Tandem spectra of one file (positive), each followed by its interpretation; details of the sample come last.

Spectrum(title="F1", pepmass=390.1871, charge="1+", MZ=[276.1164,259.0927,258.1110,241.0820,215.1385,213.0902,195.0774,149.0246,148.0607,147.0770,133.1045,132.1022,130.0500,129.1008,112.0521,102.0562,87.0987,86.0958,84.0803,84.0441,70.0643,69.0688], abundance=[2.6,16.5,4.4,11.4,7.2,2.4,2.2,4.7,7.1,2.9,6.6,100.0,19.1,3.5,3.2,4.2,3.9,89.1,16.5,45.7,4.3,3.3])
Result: Likely formula C16H27N3O8 ([M+H]+, ion C16H28N3O8+). (p = 0.98). Eluted at 2.3 min.
Chance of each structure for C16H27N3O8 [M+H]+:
0.30 Glu-Glu-Ile, CCC(C)C(NC(=O)C(CCC(=O)O)NC(=O)C(N)CCC(=O)O)C(=O)O
0.10 Glu-Glu-Leu, CC(C)CC(NC(=O)C(CCC(=O)O)NC(=O)C(N)CCC(=O)O)C(=O)O
0.03 Glu-Ile-Glu, CCC(C)C(NC(=O)C(N)CCC(=O)O)C(=O)NC(CCC(=O)O)C(=O)O
0.57 something else
Peak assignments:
259.0927: C10H15N2O6+
241.0820: C10H13N2O5+
215.1385: C10H19N2O3+
148.0607: C5H10NO4+
132.1022: C6H14NO2+
130.0500: C5H8NO3+
86.0958: C5H12N+
84.0803: C5H10N+
84.0441: C4H6NO+
70.0643: C4H8N+

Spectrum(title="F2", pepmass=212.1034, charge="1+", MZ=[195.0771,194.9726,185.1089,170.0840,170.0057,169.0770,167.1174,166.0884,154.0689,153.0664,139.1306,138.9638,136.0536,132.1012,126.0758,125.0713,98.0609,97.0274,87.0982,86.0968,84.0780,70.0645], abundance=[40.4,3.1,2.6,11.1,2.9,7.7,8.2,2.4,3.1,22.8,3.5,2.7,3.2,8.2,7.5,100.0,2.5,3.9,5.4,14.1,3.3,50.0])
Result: Likely formula C9H13N3O3 ([M+H]+, ion C9H14N3O3+). Class: Carboxylic acids and derivatives. (p = 0.94). Eluted at 2.3 min.
Chance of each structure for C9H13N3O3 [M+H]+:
0.13 NC(=O)CC1NC(=O)C2CCCN2C1=O (in silico)
0.87 something else
Peak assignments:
195.0771: C9H11N2O3+ loss of NH3
153.0664: C7H9N2O2+ loss of C2H5NO
125.0713: C6H9N2O+ loss of C3H5NO2
86.0968: C5H12N+
70.0645: C4H8N+

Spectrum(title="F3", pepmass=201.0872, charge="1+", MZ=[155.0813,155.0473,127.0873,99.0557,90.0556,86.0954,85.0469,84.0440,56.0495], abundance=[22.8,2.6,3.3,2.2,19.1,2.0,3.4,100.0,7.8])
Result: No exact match. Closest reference: Pyroglutamylglycine, O=C(O)CNC(=O)C1CCC(=O)N1 ([M+H]+ 187.0713), shifted by +14.0157 (+CH2). So [M+H]+ of C8H12N2O4. Treat the relationship as a lead only. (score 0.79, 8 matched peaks). Eluted at 2.3 min.
Peak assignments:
155.0813: C7H11N2O2+ loss of CH2O2
127.0873: C6H11N2O+ loss of C2H2O3
90.0556: C3H8NO2+
84.0440: C4H6NO+
56.0495: C3H6N+

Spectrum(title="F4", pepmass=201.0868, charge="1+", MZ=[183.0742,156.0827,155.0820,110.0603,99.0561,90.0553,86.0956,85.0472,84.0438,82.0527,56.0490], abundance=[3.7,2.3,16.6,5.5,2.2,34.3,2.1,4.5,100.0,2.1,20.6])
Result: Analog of Pyroglutamylglycine (O=C(O)CNC(=O)C1CCC(=O)N1); mass difference +14.0157, +CH2. Formula C8H12N2O4, [M+H]+. Treat the relationship as a lead only. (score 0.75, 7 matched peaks). Eluted at 2.3 min.
Peak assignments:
155.0820: C7H11N2O2+ loss of CH2O2
110.0603: C6H8NO+ loss of C2H5NO3
90.0553: C3H8NO2+
84.0438: C4H6NO+
56.0490: C3H6N+

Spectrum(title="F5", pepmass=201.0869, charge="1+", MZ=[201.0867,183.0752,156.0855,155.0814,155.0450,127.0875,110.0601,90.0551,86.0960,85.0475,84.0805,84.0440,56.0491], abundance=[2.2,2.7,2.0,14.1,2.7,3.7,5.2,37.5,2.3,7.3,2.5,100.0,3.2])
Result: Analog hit: Pyroglutamylglycine | O=C(O)CNC(=O)C1CCC(=O)N1 | [M+H]+ | delta +14.0157 | +CH2. So [M+H]+ of C8H12N2O4. The link is tentative. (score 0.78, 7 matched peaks). Eluted at 2.3 min.
Peak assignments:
201.0867: C8H13N2O4+ precursor
155.0814: C7H11N2O2+ loss of CH2O2
127.0875: C6H11N2O+ loss of C2H2O3
110.0601: C6H8NO+ loss of C2H5NO3
90.0551: C3H8NO2+
84.0440: C4H6NO+
56.0491: C3H6N+

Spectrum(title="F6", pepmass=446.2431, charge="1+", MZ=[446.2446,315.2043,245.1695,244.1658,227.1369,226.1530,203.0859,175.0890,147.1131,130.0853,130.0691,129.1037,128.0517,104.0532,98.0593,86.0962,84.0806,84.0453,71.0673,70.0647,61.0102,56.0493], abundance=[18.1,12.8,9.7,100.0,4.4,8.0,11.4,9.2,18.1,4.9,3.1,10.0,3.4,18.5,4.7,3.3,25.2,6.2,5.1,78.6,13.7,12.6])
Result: Likely formula C19H35N5O5S ([M+H]+, ion C19H36N5O5S+). (p = 0.98). Eluted at 2.3 min.
Chance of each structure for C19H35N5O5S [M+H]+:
0.23 CSCCC(N)C(=O)NC(C)C(=O)N1CCCC1C(=O)NC(CCCCN)C(=O)O (in silico)
0.77 something else
Peak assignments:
446.2446: C19H36N5O5S+ precursor
244.1658: C11H22N3O3+
147.1131: C6H15N2O2+
104.0532: C4H10NS+
98.0593: C5H8NO+
84.0806: C5H10N+
84.0453: C4H6NO+
70.0647: C4H8N+
61.0102: C2H5S+
56.0493: C3H6N+

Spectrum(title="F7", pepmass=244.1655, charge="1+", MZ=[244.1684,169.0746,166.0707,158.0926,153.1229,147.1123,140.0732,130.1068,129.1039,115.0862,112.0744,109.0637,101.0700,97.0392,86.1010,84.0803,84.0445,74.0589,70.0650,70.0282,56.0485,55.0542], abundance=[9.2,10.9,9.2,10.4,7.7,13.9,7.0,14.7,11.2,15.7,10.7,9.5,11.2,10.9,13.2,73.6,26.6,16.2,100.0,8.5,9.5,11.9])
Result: The ion is C11H22N3O3+. Possibly formed in the source. (p = 0.97). Eluted at 2.3 min.
Peak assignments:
244.1684: C11H22N3O3+ precursor
158.0926: C6H12N3O2+ loss of C5H10O
147.1123: C6H15N2O2+ loss of C5H7NO
115.0862: C5H11N2O+
97.0392: C4H5N2O+
84.0803: C5H10N+
84.0445: C4H6NO+
70.0650: C4H8N+
70.0282: C3H4NO+
55.0542: C4H7+

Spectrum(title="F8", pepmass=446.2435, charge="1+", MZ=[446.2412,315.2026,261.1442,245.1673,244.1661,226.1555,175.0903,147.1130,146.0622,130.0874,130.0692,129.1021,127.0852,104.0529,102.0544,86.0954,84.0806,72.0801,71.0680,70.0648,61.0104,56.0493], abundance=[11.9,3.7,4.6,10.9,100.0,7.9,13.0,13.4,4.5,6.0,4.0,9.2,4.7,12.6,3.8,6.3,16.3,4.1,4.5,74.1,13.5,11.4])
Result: Likely formula C19H35N5O5S ([M+H]+, ion C19H36N5O5S+). (p = 0.98). Eluted at 2.3 min.
Chance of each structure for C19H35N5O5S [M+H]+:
0.23 CSCCC(N)C(=O)NC(C)C(=O)N1CCCC1C(=O)NC(CCCCN)C(=O)O (in silico)
0.77 something else
Peak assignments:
446.2412: C19H36N5O5S+ precursor
261.1442: C11H21N2O5+
244.1661: C11H22N3O3+
226.1555: C11H20N3O2+
175.0903: C7H15N2OS+
147.1130: C6H15N2O2+
129.1021: C6H13N2O+
104.0529: C4H10NS+
84.0806: C5H10N+
72.0801: C4H10N+
70.0648: C4H8N+
61.0104: C2H5S+
56.0493: C3H6N+

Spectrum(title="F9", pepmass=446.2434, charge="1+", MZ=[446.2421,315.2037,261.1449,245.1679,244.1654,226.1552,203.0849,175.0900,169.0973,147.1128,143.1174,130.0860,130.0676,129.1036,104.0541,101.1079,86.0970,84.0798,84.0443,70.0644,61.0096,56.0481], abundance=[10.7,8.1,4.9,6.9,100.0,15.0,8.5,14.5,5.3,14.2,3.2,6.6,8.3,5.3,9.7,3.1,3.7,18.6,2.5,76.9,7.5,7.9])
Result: Likely formula C19H35N5O5S ([M+H]+, ion C19H36N5O5S+). Class: Polypeptides. (p = 0.98). Eluted at 2.4 min.
Chance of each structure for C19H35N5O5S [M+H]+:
0.23 CSCCC(N)C(=O)NC(C)C(=O)N1CCCC1C(=O)NC(CCCCN)C(=O)O (in silico)
0.77 something else
Peak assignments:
446.2421: C19H36N5O5S+ precursor
315.2037: C14H27N4O4+
261.1449: C11H21N2O5+
244.1654: C11H22N3O3+
226.1552: C11H20N3O2+
175.0900: C7H15N2OS+
169.0973: C8H13N2O2+
147.1128: C6H15N2O2+
130.0860: C6H12NO2+
130.0676: C6H12NS+
84.0798: C5H10N+
70.0644: C4H8N+

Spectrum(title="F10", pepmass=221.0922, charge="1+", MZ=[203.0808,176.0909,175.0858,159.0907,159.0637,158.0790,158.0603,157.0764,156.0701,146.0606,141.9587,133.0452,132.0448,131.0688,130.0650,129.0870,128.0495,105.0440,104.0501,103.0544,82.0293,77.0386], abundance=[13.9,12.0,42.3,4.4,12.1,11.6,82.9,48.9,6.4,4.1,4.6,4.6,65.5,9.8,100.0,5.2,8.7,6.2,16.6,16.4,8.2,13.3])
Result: Likely formula C11H12N2O3 ([M+H]+, ion C11H13N2O3+). Class: Indoles and derivatives. (p = 0.97). Eluted at 2.4 min.
Chance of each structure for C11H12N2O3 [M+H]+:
0.26 Oxindolylalanine, NC(CC1C(=O)Nc2ccccc21)C(=O)O
0.05 2-amino-3-(3-hydroxyindol-3-yl)propanoic acid, NC(CC1(O)C=Nc2ccccc21)C(=O)O
0.04 2-(3-amino-2-oxo-3,4-dihydro-1H-quinolin-4-yl)acetic acid, NC1C(=O)Nc2ccccc2C1CC(=O)O
0.03 NC1CC2(O)C(O)c3ccccc3N2C1=O (in silico)
0.62 something else
Peak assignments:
203.0808: C11H11N2O2+ loss of H2O
175.0858: C10H11N2O+ loss of CH2O2
158.0603: C10H8NO+ loss of CH5NO2
157.0764: C10H9N2+ loss of CH2O2 + H2O
146.0606: C9H8NO+ loss of C2H5NO2
132.0448: C8H6NO+ loss of C3H7NO2
130.0650: C9H8N+ loss of C2H5NO3
128.0495: C9H6N+ loss of C2H7NO3
105.0440: C6H5N2+
104.0501: C7H6N+
103.0544: C8H7+
82.0293: C4H4NO+
77.0386: C6H5+

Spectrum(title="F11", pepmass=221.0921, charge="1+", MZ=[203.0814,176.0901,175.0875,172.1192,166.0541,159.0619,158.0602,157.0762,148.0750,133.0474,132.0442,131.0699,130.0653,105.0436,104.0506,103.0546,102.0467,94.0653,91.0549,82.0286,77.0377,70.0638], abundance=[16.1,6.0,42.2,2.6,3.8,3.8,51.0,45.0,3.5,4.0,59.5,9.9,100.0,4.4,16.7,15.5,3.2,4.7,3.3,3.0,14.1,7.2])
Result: Likely formula C11H12N2O3 ([M+H]+, ion C11H13N2O3+). (p = 0.98). Eluted at 2.4 min.
Chance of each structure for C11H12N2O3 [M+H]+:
0.26 Oxindolylalanine, NC(CC1C(=O)Nc2ccccc21)C(=O)O
0.05 2-amino-3-(3-hydroxyindol-3-yl)propanoic acid, NC(CC1(O)C=Nc2ccccc21)C(=O)O
0.04 2-(3-amino-2-oxo-3,4-dihydro-1H-quinolin-4-yl)acetic acid, NC1C(=O)Nc2ccccc2C1CC(=O)O
0.03 NC1CC2(O)C(O)c3ccccc3N2C1=O (in silico)
0.62 something else
Peak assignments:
203.0814: C11H11N2O2+ loss of H2O
175.0875: C10H11N2O+ loss of CH2O2
158.0602: C10H8NO+ loss of CH5NO2
157.0762: C10H9N2+ loss of CH2O2 + H2O
132.0442: C8H6NO+ loss of C3H7NO2
130.0653: C9H8N+ loss of C2H5NO3
103.0546: C8H7+
94.0653: C6H8N+
77.0377: C6H5+

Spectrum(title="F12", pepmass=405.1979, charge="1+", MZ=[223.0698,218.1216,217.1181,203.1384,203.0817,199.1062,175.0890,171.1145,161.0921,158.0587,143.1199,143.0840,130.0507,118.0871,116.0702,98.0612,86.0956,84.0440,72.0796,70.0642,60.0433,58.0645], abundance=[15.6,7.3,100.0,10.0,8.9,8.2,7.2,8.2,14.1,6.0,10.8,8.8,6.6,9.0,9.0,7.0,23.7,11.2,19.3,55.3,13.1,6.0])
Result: Likely formula C16H28N4O8 ([M+H]+, ion C16H29N4O8+). Class: Polypeptides. (p = 0.95). Eluted at 2.4 min.
Chance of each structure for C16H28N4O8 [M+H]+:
0.11 CC(O)C(NC(=O)C1CCCN1C(=O)C(NC(=O)C(N)CO)C(C)O)C(=O)O (in silico)
0.89 something else
Peak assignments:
217.1181: C9H17N2O4+
203.1384: C9H19N2O3+
203.0817: C11H11N2O2+
161.0921: C6H13N2O3+
130.0507: C5H8NO3+
118.0871: C5H12NO2+
116.0702: C5H10NO2+
86.0956: C5H12N+
84.0440: C4H6NO+
70.0642: C4H8N+
58.0645: C3H8N+

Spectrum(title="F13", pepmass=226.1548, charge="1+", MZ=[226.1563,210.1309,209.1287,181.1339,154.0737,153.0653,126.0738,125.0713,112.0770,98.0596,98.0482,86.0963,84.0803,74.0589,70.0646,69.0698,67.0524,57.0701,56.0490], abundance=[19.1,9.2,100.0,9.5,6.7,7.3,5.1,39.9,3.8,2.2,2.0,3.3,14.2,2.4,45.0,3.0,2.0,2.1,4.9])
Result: Likely formula C11H19N3O2 ([M+H]+, ion C11H20N3O2+). Class: Carboxylic acids and derivatives. (p = 0.81). Eluted at 2.4 min.
Chance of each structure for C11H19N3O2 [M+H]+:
0.30 NCCCCC1NC(=O)C2CCCN2C1=O
0.70 something else
Peak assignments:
226.1563: C11H20N3O2+ precursor
209.1287: C11H17N2O2+ loss of NH3
181.1339: C10H17N2O+ loss of CH3NO
153.0653: C7H9N2O2+ loss of C4H11N
125.0713: C6H9N2O+
84.0803: C5H10N+
70.0646: C4H8N+
56.0490: C3H6N+

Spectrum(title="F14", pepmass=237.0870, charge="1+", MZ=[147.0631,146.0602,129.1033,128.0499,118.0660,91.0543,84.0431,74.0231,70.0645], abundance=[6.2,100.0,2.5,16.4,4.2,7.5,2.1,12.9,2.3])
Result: Likely formula C11H12N2O4 ([M+H]+, ion C11H13N2O4+). (p = 0.99). Eluted at 2.4 min.
Chance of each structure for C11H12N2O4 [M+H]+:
0.30 3-(3-hydroxy-2-oxo-2,3-dihydro-1H-indol-3-yl)-alanine, NC(CC1(O)C(=O)Nc2ccccc21)C(=O)O
0.09 O=C(O)C1CC2c3ccccc3N(O)C2(O)N1
0.05 O=C(O)C1CC2(O)c3cccc(O)c3NC2N1
0.05 2-amino-3-[(3S)-3-hydroperoxyindol-3-yl]propanoic acid, NC(CC1(OO)C=Nc2ccccc21)C(=O)O
0.05 2-amino-3-(1-hydroxy-2-oxo-3H-indol-3-yl)propanoic acid, NC(CC1C(=O)N(O)c2ccccc21)C(=O)O
0.46 something else
Peak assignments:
146.0602: C9H8NO+ loss of C2H5NO3
128.0499: C9H6N+
118.0660: C8H8N+
91.0543: C7H7+
74.0231: C2H4NO2+

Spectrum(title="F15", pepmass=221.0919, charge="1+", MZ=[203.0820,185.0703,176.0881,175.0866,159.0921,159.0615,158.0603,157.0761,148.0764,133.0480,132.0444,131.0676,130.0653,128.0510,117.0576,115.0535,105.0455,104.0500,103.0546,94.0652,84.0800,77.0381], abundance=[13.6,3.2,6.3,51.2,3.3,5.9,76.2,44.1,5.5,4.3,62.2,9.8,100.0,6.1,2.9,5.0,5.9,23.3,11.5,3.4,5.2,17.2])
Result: Likely formula C11H12N2O3 ([M+H]+, ion C11H13N2O3+). Class: Indoles and derivatives. (p = 0.99). Eluted at 2.4 min.
Chance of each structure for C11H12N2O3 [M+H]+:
0.26 Oxindolylalanine, NC(CC1C(=O)Nc2ccccc21)C(=O)O
0.05 2-amino-3-(3-hydroxyindol-3-yl)propanoic acid, NC(CC1(O)C=Nc2ccccc21)C(=O)O
0.04 2-(3-amino-2-oxo-3,4-dihydro-1H-quinolin-4-yl)acetic acid, NC1C(=O)Nc2ccccc2C1CC(=O)O
0.03 NC1CC2(O)C(O)c3ccccc3N2C1=O (in silico)
0.62 something else
Peak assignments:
203.0820: C11H11N2O2+ loss of H2O
175.0866: C10H11N2O+ loss of CH2O2
158.0603: C10H8NO+ loss of CH5NO2
157.0761: C10H9N2+ loss of CH2O2 + H2O
148.0764: C9H10NO+ loss of C2H3NO2
132.0444: C8H6NO+ loss of C3H7NO2
130.0653: C9H8N+ loss of C2H5NO3
115.0535: C9H7+
105.0455: C6H5N2+
104.0500: C7H6N+
103.0546: C8H7+
84.0800: C5H10N+
77.0381: C6H5+

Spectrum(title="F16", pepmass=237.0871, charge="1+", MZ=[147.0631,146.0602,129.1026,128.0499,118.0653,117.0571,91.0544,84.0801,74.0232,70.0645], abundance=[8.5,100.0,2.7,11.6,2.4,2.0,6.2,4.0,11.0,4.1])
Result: Likely formula C11H12N2O4 ([M+H]+, ion C11H13N2O4+). (p = 0.99). Eluted at 2.4 min.
Chance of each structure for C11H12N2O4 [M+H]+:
0.30 3-(3-hydroxy-2-oxo-2,3-dihydro-1H-indol-3-yl)-alanine, NC(CC1(O)C(=O)Nc2ccccc21)C(=O)O
0.09 O=C(O)C1CC2c3ccccc3N(O)C2(O)N1
0.05 O=C(O)C1CC2(O)c3cccc(O)c3NC2N1
0.05 2-amino-3-[(3S)-3-hydroperoxyindol-3-yl]propanoic acid, NC(CC1(OO)C=Nc2ccccc21)C(=O)O
0.05 2-amino-3-(1-hydroxy-2-oxo-3H-indol-3-yl)propanoic acid, NC(CC1C(=O)N(O)c2ccccc21)C(=O)O
0.46 something else
Peak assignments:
146.0602: C9H8NO+ loss of C2H5NO3
128.0499: C9H6N+
91.0544: C7H7+
74.0232: C2H4NO2+
70.0645: C4H8N+

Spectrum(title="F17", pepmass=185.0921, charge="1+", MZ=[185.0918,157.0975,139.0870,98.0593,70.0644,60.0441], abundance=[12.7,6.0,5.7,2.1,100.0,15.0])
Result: The ion is C8H13N2O3+. Class: Carboxylic acids and derivatives. (p = 1.00). Eluted at 2.4 min.
Chance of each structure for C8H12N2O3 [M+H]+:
0.47 O=C1NC(CO)C(=O)N2CCCC12
0.53 something else
Peak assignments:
185.0918: C8H13N2O3+ precursor
157.0975: C7H13N2O2+ loss of CO
139.0870: C7H11N2O+ loss of CH2O2
70.0644: C4H8N+
60.0441: C2H6NO+

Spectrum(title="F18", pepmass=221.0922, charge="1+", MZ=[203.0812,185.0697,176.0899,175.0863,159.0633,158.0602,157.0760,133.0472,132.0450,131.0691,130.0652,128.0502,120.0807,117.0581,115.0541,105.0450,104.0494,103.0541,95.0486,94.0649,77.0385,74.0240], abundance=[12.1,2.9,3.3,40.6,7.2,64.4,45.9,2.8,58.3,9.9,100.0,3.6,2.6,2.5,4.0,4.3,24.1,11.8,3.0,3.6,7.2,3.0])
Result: Likely formula C11H12N2O3 ([M+H]+, ion C11H13N2O3+). (p = 0.99). Eluted at 2.4 min.
Chance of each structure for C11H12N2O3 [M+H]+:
0.26 Oxindolylalanine, NC(CC1C(=O)Nc2ccccc21)C(=O)O
0.05 2-amino-3-(3-hydroxyindol-3-yl)propanoic acid, NC(CC1(O)C=Nc2ccccc21)C(=O)O
0.04 2-(3-amino-2-oxo-3,4-dihydro-1H-quinolin-4-yl)acetic acid, NC1C(=O)Nc2ccccc2C1CC(=O)O
0.03 NC1CC2(O)C(O)c3ccccc3N2C1=O (in silico)
0.62 something else
Peak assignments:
203.0812: C11H11N2O2+ loss of H2O
175.0863: C10H11N2O+ loss of CH2O2
158.0602: C10H8NO+ loss of CH5NO2
157.0760: C10H9N2+ loss of CH2O2 + H2O
132.0450: C8H6NO+ loss of C3H7NO2
130.0652: C9H8N+ loss of C2H5NO3
115.0541: C9H7+
105.0450: C6H5N2+
104.0494: C7H6N+
103.0541: C8H7+
77.0385: C6H5+

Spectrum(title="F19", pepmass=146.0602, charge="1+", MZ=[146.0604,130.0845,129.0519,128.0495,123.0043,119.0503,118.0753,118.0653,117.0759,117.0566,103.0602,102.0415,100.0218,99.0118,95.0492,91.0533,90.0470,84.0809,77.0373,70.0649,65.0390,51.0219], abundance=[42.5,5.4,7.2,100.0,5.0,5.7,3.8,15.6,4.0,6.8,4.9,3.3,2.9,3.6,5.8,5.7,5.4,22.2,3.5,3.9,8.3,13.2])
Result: The ion is C9H8NO+. Possibly formed in the source. (p = 1.00). Eluted at 2.4 min.
Peak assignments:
146.0604: C9H8NO+ precursor
128.0495: C9H6N+ loss of H2O
118.0653: C8H8N+ loss of CO
91.0533: C7H7+ loss of C2HNO
65.0390: C5H5+ loss of C4H3NO

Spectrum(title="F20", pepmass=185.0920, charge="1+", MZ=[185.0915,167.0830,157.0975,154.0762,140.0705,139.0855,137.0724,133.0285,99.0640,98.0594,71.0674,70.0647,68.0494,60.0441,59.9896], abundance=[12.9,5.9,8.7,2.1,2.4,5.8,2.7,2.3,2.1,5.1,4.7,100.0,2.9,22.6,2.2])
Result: The ion is C8H13N2O3+. (p = 1.00). Eluted at 2.4 min.
Chance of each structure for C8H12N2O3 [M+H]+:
0.47 O=C1NC(CO)C(=O)N2CCCC12
0.53 something else
Peak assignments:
185.0915: C8H13N2O3+ precursor
157.0975: C7H13N2O2+ loss of CO
98.0594: C5H8NO+ loss of C3H5NO2
70.0647: C4H8N+
60.0441: C2H6NO+

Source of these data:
Species: Pseudomonas aeruginosa
Mass spectrometer: timsTOF Pro
Study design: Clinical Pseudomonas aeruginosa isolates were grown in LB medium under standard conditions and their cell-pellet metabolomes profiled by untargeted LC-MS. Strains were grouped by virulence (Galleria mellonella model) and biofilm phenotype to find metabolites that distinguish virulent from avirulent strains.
Run details: extract: methanol; strain: isolate ESP067; time: grown to OD600 about 2; medium: LB medium; method: reversed-phase C18 LC-MS, ESI positive, timsTOF Pro; material: bacterial cell pellet
Dataset: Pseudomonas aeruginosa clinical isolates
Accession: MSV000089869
